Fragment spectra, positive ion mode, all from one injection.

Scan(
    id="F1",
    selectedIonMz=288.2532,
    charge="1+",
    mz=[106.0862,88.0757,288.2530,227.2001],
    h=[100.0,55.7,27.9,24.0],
    ann=["C4H12NO2+","C4H10NO+","C16H34NO3+ precursor","C14H27O2+ loss of C2H7NO"]
)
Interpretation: [M+H]+ of C16H33NO3: Lauryl diethanolamide, CCCCCCCCCCCC(=O)N(CCO)CCO, or an isomer much like it. Likely class: Fatty Acyls.
Chance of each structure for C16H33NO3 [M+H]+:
Lauryl diethanolamide, CCCCCCCCCCCC(=O)N(CCO)CCO 16%
not listed 84%

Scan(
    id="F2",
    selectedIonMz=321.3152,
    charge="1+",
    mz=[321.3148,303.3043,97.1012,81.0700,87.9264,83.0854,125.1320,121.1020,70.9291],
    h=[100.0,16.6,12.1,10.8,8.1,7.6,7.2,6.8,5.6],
    ann=["C22H41O+ precursor","C22H39+ loss of H2O","C7H13+","C6H9+","","C6H11+","C9H17+","C9H13+",""]
)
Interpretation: Composition C22H41O+; not identified further. Likely class: Fatty Acyls.

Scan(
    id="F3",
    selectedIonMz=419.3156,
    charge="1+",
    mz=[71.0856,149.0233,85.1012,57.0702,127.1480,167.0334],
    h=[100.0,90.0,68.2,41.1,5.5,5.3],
    ann=["C5H11+","C8H5O3+","C6H13+","C4H9+","C9H19+","C8H7O4+"]
)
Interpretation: Precursor ion composition C26H43O4+; no structure assigned.

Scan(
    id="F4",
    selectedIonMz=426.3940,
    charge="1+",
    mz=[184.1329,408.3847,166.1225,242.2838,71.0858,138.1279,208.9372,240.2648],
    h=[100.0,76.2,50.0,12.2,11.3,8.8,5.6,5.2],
    ann=["C10H18NO2+","C26H50NO2+ loss of H2O","C10H16NO+","C16H36N+","C5H11+","C9H16N+","",""]
)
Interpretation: Ion C26H52NO3+, likely [M+H]+ of C26H51NO3; structure open. Likely class: Fatty Acyls.
Chance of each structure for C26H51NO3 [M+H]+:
CCCCCCCCCCCCCCCCNC(=O)CCCCCCCCC(=O)O (in silico) 20%
not listed 80%

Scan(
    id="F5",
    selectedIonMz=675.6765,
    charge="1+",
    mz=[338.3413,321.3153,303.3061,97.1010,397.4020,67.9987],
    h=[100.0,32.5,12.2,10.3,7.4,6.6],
    ann=["C22H44NO+","C22H41O+","","C7H13+","",""]
)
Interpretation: Composition C44H87N2O2+; not identified further.

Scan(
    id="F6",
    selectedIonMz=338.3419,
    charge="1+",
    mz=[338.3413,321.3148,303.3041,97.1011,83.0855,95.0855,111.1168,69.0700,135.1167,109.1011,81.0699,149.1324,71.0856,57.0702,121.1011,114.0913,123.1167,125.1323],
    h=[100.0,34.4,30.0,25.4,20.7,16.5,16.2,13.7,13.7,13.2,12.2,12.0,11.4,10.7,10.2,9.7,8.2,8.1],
    ann=["C22H44NO+ precursor","C22H41O+ loss of NH3","C22H39+ loss of H2O + NH3","C7H13+","C6H11+","C7H11+","C8H15+","C5H9+","C10H15+","C8H13+","C6H9+","C11H17+","C5H11+","C4H9+","C9H13+","C6H12NO+","C9H15+","C9H17+"]
)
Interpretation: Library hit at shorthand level: FA 22:1 amide | C22H43NO | [M+H]+. The chain is known only by its carbons and double bonds.

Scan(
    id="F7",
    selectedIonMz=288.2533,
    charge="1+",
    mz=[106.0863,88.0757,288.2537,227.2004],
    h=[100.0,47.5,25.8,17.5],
    ann=["C4H12NO2+","C4H10NO+","C16H34NO3+ precursor","C14H27O2+ loss of C2H7NO"]
)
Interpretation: [M+H]+ of Lauryl diethanolamide (C16H33NO3); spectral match. CCCCCCCCCCCC(=O)N(CCO)CCO Branching and double-bond position are not determined by this spectrum. Compound class: Lipids and lipid-like molecules / Fatty Acyls.

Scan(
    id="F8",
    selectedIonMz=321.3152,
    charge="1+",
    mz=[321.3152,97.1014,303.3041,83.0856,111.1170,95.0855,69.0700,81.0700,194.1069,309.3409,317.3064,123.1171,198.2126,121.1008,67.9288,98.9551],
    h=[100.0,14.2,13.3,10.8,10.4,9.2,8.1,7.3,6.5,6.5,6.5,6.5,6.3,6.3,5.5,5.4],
    ann=["C22H41O+ precursor","C7H13+","C22H39+ loss of H2O","C6H11+","C8H15+","C7H11+","C5H9+","C6H9+","","","","C9H15+","","C9H13+","",""]
)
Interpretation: Composition C22H41O+; not identified further.

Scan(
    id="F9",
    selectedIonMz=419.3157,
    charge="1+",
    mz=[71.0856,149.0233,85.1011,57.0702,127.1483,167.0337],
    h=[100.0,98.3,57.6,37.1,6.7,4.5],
    ann=["C5H11+","C8H5O3+","C6H13+","C4H9+","C9H19+","C8H7O4+"]
)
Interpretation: Formula only (level 4): C26H42O4, [M+H]+.

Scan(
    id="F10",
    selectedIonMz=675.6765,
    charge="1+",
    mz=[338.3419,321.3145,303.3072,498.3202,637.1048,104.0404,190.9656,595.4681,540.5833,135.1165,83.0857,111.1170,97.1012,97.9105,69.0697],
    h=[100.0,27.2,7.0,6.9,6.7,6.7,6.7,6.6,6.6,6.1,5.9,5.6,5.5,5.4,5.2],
    ann=["C22H44NO+","C22H41O+","","","","","","","","C10H15+","C6H11+","C8H15+","C7H13+","","C5H9+"]
)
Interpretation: Composition C44H87N2O2+; not identified further.

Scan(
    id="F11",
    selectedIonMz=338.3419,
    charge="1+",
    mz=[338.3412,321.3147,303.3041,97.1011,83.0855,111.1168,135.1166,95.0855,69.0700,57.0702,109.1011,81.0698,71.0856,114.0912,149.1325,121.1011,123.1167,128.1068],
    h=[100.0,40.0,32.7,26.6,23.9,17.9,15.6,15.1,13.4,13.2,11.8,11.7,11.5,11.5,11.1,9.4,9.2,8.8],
    ann=["C22H44NO+ precursor","C22H41O+ loss of NH3","C22H39+ loss of H2O + NH3","C7H13+","C6H11+","C8H15+","C10H15+","C7H11+","C5H9+","C4H9+","C8H13+","C6H9+","C5H11+","C6H12NO+","C11H17+","C9H13+","C9H15+","C7H14NO+"]
)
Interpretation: Composition C22H44NO+; not identified further.

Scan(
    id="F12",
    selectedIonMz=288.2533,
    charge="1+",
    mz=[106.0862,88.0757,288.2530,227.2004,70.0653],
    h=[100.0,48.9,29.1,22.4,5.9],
    ann=["C4H12NO2+","C4H10NO+","C16H34NO3+ precursor","C14H27O2+ loss of C2H7NO","C4H8N+"]
)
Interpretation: Neutral formula C16H33NO3 ([M+H]+); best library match Lauryl diethanolamide, SMILES CCCCCCCCCCCC(=O)N(CCO)CCO. Branching and double-bond position are not determined by this spectrum. Class: Fatty Acyls. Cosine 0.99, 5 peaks.

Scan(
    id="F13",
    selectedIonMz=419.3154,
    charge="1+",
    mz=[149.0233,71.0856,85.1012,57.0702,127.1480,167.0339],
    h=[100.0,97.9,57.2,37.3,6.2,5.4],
    ann=["C8H5O3+","C5H11+","C6H13+","C4H9+","C9H19+","C8H7O4+"]
)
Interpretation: Formula only (level 4): C26H42O4, [M+H]+.

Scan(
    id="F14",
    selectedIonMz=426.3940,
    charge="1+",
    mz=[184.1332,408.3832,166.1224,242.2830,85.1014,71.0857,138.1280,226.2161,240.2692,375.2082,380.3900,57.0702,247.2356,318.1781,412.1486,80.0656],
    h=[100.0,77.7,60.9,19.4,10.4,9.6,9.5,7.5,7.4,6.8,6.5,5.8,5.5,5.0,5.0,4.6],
    ann=["C10H18NO2+","C26H50NO2+ loss of H2O","C10H16NO+","","C6H13+","C5H11+","C9H16N+","C14H28NO+","C16H34N+","","C25H50NO+ loss of CH2O2","C4H9+","","","",""]
)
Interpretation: Ion C26H52NO3+, likely [M+H]+ of C26H51NO3; structure open. Likely class: Fatty Acyls.
Chance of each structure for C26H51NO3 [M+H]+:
CCCCCCCCCCCCCCCCNC(=O)CCCCCCCCC(=O)O (in silico) 20%
not listed 80%

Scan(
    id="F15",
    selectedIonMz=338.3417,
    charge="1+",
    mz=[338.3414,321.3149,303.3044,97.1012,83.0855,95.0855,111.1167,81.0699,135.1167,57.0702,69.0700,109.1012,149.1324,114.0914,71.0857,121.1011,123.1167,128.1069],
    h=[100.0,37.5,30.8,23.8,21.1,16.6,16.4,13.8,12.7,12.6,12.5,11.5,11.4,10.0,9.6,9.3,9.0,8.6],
    ann=["C22H44NO+ precursor","C22H41O+ loss of NH3","C22H39+ loss of H2O + NH3","C7H13+","C6H11+","C7H11+","C8H15+","C6H9+","C10H15+","C4H9+","C5H9+","C8H13+","C11H17+","C6H12NO+","C5H11+","C9H13+","C9H15+","C7H14NO+"]
)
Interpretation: Lipid FA 22:1 amide (C22H43NO, [M+H]+), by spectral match.

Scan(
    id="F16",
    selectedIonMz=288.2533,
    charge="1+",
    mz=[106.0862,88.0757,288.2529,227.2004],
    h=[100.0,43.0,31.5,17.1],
    ann=["C4H12NO2+","C4H10NO+","C16H34NO3+ precursor","C14H27O2+ loss of C2H7NO"]
)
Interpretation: [M+H]+ of C16H33NO3: Lauryl diethanolamide, CCCCCCCCCCCC(=O)N(CCO)CCO, or an isomer much like it. Likely class: Fatty Acyls.
Chance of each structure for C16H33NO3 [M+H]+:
Lauryl diethanolamide, CCCCCCCCCCCC(=O)N(CCO)CCO 16%
not listed 84%

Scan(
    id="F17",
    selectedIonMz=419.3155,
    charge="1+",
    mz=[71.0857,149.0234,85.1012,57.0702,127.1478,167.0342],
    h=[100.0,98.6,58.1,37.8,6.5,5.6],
    ann=["C5H11+","C8H5O3+","C6H13+","C4H9+","C9H19+","C8H7O4+"]
)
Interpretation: C26H43O4+ fits the precursor and fragments; [M+H]+ of C26H42O4. Structure not assigned.

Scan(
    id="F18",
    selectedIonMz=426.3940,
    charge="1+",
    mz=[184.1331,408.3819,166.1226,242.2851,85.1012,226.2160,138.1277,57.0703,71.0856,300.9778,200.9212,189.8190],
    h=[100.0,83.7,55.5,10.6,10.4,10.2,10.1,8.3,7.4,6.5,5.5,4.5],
    ann=["C10H18NO2+","","C10H16NO+","C16H36N+","C6H13+","C14H28NO+","C9H16N+","C4H9+","C5H11+","","",""]
)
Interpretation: Ion C26H52NO3+, likely [M+H]+ of C26H51NO3; structure open. Likely class: Fatty Acyls.
Chance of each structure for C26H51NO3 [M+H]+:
CCCCCCCCCCCCCCCCNC(=O)CCCCCCCCC(=O)O (in silico) 20%
not listed 80%

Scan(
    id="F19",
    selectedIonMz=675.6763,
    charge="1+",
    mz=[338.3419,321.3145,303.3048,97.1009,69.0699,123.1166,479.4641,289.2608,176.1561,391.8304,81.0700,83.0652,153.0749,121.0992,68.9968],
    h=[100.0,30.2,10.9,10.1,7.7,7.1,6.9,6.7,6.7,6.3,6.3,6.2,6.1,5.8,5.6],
    ann=["C22H44NO+","C22H41O+","C22H39+","C7H13+","C5H9+","C9H15+","","","","","C6H9+","","","","C3HO2+"]
)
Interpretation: Composition C44H87N2O2+; not identified further.

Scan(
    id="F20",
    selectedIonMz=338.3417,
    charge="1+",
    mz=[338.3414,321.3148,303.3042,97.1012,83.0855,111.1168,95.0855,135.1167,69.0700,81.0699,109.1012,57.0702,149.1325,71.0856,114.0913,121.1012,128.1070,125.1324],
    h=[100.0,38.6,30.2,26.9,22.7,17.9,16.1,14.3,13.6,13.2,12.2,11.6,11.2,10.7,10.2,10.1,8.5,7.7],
    ann=["C22H44NO+ precursor","C22H41O+ loss of NH3","C22H39+ loss of H2O + NH3","C7H13+","C6H11+","C8H15+","C7H11+","C10H15+","C5H9+","C6H9+","C8H13+","C4H9+","C11H17+","C5H11+","C6H12NO+","C9H13+","C7H14NO+","C9H17+"]
)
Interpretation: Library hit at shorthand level: FA 22:1 amide | C22H43NO | [M+H]+. Double-bond position and branching are not determined. Class: fatty acid amide.

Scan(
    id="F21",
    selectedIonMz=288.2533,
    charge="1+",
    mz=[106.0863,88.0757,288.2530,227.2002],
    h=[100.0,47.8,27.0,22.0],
    ann=["C4H12NO2+","C4H10NO+","C16H34NO3+ precursor","C14H27O2+ loss of C2H7NO"]
)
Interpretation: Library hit: Lauryl diethanolamide; C16H33NO3; [M+H]+; CCCCCCCCCCCC(=O)N(CCO)CCO. Chain, branch and double-bond positions are not determined. Class: Fatty Acyls.

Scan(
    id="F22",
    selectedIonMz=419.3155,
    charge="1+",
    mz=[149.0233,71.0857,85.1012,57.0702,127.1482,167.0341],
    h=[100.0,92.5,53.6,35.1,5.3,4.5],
    ann=["C8H5O3+","C5H11+","C6H13+","C4H9+","C9H19+","C8H7O4+"]
)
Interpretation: C26H43O4+ fits the precursor and fragments; [M+H]+ of C26H42O4. Structure not assigned.

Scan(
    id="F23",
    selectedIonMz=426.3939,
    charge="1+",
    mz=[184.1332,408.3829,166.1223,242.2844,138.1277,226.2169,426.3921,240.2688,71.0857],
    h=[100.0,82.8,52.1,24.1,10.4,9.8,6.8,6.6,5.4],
    ann=["C10H18NO2+","C26H50NO2+ loss of H2O","C10H16NO+","C16H36N+","C9H16N+","C14H28NO+","C26H52NO3+ precursor","C16H34N+","C5H11+"]
)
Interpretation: Ion C26H52NO3+, likely [M+H]+ of C26H51NO3; structure open.
Chance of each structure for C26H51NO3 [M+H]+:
CCCCCCCCCCCCCCCCNC(=O)CCCCCCCCC(=O)O (in silico) 20%
not listed 80%

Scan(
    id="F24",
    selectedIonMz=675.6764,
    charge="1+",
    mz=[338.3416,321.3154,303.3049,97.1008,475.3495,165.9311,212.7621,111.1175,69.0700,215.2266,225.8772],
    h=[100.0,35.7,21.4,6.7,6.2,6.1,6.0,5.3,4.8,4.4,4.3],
    ann=["C22H44NO+","C22H41O+","C22H39+","C7H13+","","","","C8H15+","C5H9+","",""]
)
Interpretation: Composition C44H87N2O2+; not identified further.

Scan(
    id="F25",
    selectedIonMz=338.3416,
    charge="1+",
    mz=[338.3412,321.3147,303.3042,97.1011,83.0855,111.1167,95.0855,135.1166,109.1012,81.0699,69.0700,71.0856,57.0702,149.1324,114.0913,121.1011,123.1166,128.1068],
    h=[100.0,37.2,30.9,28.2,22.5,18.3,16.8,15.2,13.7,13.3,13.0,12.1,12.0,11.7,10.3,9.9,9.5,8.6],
    ann=["C22H44NO+ precursor","C22H41O+ loss of NH3","C22H39+ loss of H2O + NH3","C7H13+","C6H11+","C8H15+","C7H11+","C10H15+","C8H13+","C6H9+","C5H9+","C5H11+","C4H9+","C11H17+","C6H12NO+","C9H13+","C9H15+","C7H14NO+"]
)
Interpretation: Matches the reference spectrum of FA 22:1 amide: C22H43NO, ion [M+H]+. Double-bond position and branching are not determined. Belongs to fatty acid amide.

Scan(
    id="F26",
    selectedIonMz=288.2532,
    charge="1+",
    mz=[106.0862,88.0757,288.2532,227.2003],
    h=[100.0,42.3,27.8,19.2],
    ann=["C4H12NO2+","C4H10NO+","C16H34NO3+ precursor","C14H27O2+ loss of C2H7NO"]
)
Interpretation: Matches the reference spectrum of Lauryl diethanolamide. Formula C16H33NO3, ion [M+H]+, structure CCCCCCCCCCCC(=O)N(CCO)CCO. Chain, branch and double-bond positions are not determined. Compound class: Lipids and lipid-like molecules / Fatty Acyls.

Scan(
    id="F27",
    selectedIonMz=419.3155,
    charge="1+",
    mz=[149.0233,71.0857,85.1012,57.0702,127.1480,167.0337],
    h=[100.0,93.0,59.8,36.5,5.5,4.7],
    ann=["C8H5O3+","C5H11+","C6H13+","C4H9+","C9H19+","C8H7O4+"]
)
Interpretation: Level 4: C26H42O4 | [M+H]+.

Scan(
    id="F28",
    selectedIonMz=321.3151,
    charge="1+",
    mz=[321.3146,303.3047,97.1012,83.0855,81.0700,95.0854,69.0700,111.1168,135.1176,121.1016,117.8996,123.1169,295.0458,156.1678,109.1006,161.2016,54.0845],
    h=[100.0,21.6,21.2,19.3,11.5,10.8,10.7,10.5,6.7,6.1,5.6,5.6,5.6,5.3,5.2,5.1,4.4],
    ann=["C22H41O+ precursor","C22H39+ loss of H2O","C7H13+","C6H11+","C6H9+","C7H11+","C5H9+","C8H15+","C10H15+","C9H13+","","C9H15+","","","C8H13+","",""]
)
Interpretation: Composition C22H41O+; not identified further. Possibly an in-source product of F25.

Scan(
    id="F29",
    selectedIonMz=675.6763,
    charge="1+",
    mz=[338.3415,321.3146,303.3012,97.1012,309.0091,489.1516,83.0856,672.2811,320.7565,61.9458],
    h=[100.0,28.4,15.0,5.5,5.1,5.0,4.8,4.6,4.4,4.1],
    ann=["C22H44NO+","C22H41O+","C17H39N2O2+","C7H13+","","","C6H11+","","",""]
)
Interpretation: Composition C44H87N2O2+; not identified further.

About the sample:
Species: Homo sapiens
Instrument: Thermo Q Exactive Orbitrap
Study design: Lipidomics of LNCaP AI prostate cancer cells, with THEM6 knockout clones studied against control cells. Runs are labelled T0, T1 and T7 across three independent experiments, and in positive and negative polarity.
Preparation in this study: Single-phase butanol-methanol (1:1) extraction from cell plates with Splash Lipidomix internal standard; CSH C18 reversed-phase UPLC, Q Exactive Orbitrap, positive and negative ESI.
Material: LNCaP AI cells
Extract: butanol-methanol (1:1)
Method: positive polarity, reversed-phase C18
Sample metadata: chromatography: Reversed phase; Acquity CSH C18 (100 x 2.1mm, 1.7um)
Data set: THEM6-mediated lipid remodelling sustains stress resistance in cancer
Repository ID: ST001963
